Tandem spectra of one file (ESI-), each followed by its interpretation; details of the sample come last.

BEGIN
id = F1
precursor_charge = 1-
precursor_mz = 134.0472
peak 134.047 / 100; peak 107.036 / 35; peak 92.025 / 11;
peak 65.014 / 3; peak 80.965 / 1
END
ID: Adenine, C5H5N5, [M-H]-, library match (level 2). SMILES Nc1ncnc2[nH]cnc12. Belongs to Organoheterocyclic compounds / Imidazopyrimidines. tR 0.7 min. Collision energy 35.
Peak assignments: m/z 65.014 C3HN2-; m/z 92.025 C4H2N3-; m/z 107.036 C4H3N4-; m/z 134.047 C5H4N5- precursor

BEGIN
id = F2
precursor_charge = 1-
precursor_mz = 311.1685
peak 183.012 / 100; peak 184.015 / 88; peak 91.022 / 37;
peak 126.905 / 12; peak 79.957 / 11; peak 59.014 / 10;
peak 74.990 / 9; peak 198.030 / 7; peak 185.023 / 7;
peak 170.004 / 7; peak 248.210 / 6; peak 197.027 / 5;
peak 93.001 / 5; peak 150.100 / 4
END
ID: Likely formula C17H28O3S ([M-H]-, ion C17H27O3S-). Likely class: Benzene and substituted derivatives. (p = 0.94). tR 0.9 min. Collision energy 35.
Possible structures for C17H28O3S [M-H]- (probability): 4-undecan-3-ylbenzenesulfonic acid, CCCCCCCCC(CC)c1ccc(S(=O)(=O)O)cc1: 0.08; 4-undecylbenzenesulfonic acid, CCCCCCCCCCCc1ccc(S(=O)(=O)O)cc1: 0.06; C11-LAS, CCCCCCC(CCCC)c1ccc(S(=O)(=O)O)cc1: 0.04; 4-undecan-2-ylbenzenesulfonic acid, CCCCCCCCCC(C)c1ccc(S(=O)(=O)O)cc1: 0.04; 4-undecan-4-ylbenzenesulfonic acid, CCCCCCCC(CCC)c1ccc(S(=O)(=O)O)cc1 (in silico): 0.03; other: 0.75
Peak assignments: m/z 59.014 C2H3O2-; m/z 74.990 C2H3OS-; m/z 91.022 C3H7OS-; m/z 93.001 C2H5O2S-; m/z 183.012 C8H7O3S-; m/z 197.027 C9H9O3S-

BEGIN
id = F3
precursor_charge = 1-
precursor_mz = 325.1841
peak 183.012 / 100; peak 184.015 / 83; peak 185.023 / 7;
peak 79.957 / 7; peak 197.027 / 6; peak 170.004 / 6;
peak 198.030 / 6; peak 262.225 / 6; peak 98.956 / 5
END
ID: Likely formula C18H30O3S ([M-H]-, ion C18H29O3S-). Likely class: Benzene and substituted derivatives. (p = 0.97). tR 0.9 min. Collision energy 35.
Possible structures for C18H30O3S [M-H]- (probability): 4-dodecan-3-ylbenzenesulfonic acid, CCCCCCCCCC(CC)c1ccc(S(=O)(=O)O)cc1: 0.07; Dodecylbenzenesulfonic acid, CCCCCCCCCCCCc1ccc(S(=O)(=O)O)cc1: 0.07; 4-dodecan-2-ylbenzenesulfonic acid, CCCCCCCCCCC(C)c1ccc(S(=O)(=O)O)cc1: 0.06; other: 0.80
Peak assignments: m/z 183.012 C8H7O3S-; m/z 197.027 C9H9O3S-

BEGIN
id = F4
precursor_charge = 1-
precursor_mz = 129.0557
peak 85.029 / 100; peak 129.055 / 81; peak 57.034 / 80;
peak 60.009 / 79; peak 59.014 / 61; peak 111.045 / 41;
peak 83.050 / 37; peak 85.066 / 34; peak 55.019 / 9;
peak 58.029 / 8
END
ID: The ion is C6H9O3-. (p = 1.00). tR 0.7 min. Collision energy 35.
Peak assignments: m/z 55.019 C3H3O-; m/z 57.034 C3H5O-; m/z 59.014 C2H3O2-; m/z 83.050 C5H7O-; m/z 85.029 C4H5O2-; m/z 85.066 C5H9O-; m/z 111.045 C6H7O2-; m/z 129.055 C6H9O3- precursor

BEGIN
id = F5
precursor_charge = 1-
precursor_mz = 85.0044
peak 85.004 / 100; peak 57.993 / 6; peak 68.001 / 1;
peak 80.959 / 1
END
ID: Likely formula C2H2N2O2 ([M-H]-, ion C2HN2O2-). (p = 0.93). tR 0.7 min. Collision energy 35.
Possible structures for C2H2N2O2 [M-H]- (probability): 1-cyano-N-hydroxyformamide, N#CC(=O)NO: 0.28; other: 0.72
Peak assignments: m/z 57.993 CNO2-; m/z 68.001 C2N2O-•; m/z 85.004 C2HN2O2- precursor

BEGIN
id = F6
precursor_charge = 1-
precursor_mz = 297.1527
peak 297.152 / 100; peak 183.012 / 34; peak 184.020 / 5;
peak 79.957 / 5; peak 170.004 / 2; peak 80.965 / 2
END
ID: Likely formula C16H26O3S ([M-H]-, ion C16H25O3S-). Likely class: Benzene and substituted derivatives. (p = 0.99). tR 0.8 min. Collision energy 35.
Possible structures for C16H26O3S [M-H]- (probability): 4-decan-3-ylbenzenesulfonic acid, CCCCCCCC(CC)c1ccc(S(=O)(=O)O)cc1: 0.09; 4-decan-2-ylbenzenesulfonic acid, CCCCCCCCC(C)c1ccc(S(=O)(=O)O)cc1: 0.07; 4-decylbenzenesulfonic acid, CCCCCCCCCCc1ccc(S(=O)(=O)O)cc1: 0.05; 4-decan-5-ylbenzenesulfonic acid, CCCCCC(CCCC)c1ccc(S(=O)(=O)O)cc1: 0.04; C10-LAS, CCCCCCC(CCC)c1ccc(S(=O)(=O)O)cc1: 0.04; other: 0.71
Peak assignments: m/z 80.965 HO3S-; m/z 183.012 C8H7O3S-; m/z 184.020 C8H8O3S-•; m/z 297.152 C16H25O3S- precursor

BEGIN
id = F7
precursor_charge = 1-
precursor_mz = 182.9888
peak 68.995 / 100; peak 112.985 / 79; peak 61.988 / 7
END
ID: The ion is C3HF6O2-. Likely class: Organooxygen compounds. (p = 0.99). tR 0.7 min. Collision energy 35.
Peak assignments: m/z 68.995 CF3-; m/z 112.985 C2F3O2-

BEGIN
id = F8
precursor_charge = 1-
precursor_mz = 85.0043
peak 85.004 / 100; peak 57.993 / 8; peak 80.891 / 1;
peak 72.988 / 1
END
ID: Likely formula C2H2N2O2 ([M-H]-, ion C2HN2O2-). (p = 0.92). tR 0.9 min. Collision energy 35.
Possible structures for C2H2N2O2 [M-H]- (probability): 1-cyano-N-hydroxyformamide, N#CC(=O)NO: 0.28; other: 0.72
Peak assignments: m/z 57.993 CNO2-; m/z 85.004 C2HN2O2- precursor

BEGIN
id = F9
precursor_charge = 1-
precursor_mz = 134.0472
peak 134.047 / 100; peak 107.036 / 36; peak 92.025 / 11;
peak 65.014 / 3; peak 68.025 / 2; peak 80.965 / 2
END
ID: Best structure, with high confidence: Adenine, Nc1nc[nH]c2ncnc1-2 (C5H5N5, [M-H]-). (p = 0.95). tR 0.8 min. Collision energy 35.
Possible structures for C5H5N5 [M-H]- (probability): Adenine, Nc1nc[nH]c2ncnc1-2: 0.95; other: 0.05
Peak assignments: m/z 65.014 C3HN2-; m/z 92.025 C4H2N3-; m/z 107.036 C4H3N4-; m/z 134.047 C5H4N5- precursor

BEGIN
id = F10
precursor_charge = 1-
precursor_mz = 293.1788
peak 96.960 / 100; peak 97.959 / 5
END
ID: Likely formula C14H30O4S ([M-H]-, ion C14H29O4S-). Likely class: Organic sulfuric acids and derivatives. (p = 0.99). tR 0.8 min. Collision energy 35.
Possible structures for C14H30O4S [M-H]- (probability): sodium-tetradecyl-sulfate, CCCCC(CC)CCC(CC(C)C)OS(=O)(=O)O: 0.46; Myristyl sulfate, CCCCCCCCCCCCCCOS(=O)(=O)O: 0.13; other: 0.41
Peak assignments: m/z 96.960 HO4S-

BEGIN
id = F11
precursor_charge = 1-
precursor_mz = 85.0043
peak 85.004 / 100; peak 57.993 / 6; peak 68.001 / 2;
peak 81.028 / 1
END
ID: Likely formula C2H2N2O2 ([M-H]-, ion C2HN2O2-). (p = 0.99). tR 0.8 min. Collision energy 35.
Possible structures for C2H2N2O2 [M-H]- (probability): 1-cyano-N-hydroxyformamide, N#CC(=O)NO: 0.30; Furoxan, [O-][n+]1ccno1: 0.07; other: 0.63
Peak assignments: m/z 57.993 CNO2-; m/z 68.001 C2N2O-•; m/z 85.004 C2HN2O2- precursor

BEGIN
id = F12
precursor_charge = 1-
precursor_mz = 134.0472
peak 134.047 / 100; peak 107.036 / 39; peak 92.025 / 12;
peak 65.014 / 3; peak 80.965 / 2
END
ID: Best structure, with high confidence: Adenine, Nc1nc[nH]c2ncnc1-2 (C5H5N5, [M-H]-). (p = 0.95). tR 0.9 min. Collision energy 35.
Possible structures for C5H5N5 [M-H]- (probability): Adenine, Nc1nc[nH]c2ncnc1-2: 0.95; other: 0.05
Peak assignments: m/z 65.014 C3HN2-; m/z 92.025 C4H2N3-; m/z 107.036 C4H3N4-; m/z 134.047 C5H4N5- precursor

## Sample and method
Organism or sample type: Homo sapiens
Acquired on: Thermo Orbitrap Fusion Lumos Tribrid
Clinical group: leukemia
Material: pre-infusion CD19 CAR-T cells
Method: HILIC negative mode
Run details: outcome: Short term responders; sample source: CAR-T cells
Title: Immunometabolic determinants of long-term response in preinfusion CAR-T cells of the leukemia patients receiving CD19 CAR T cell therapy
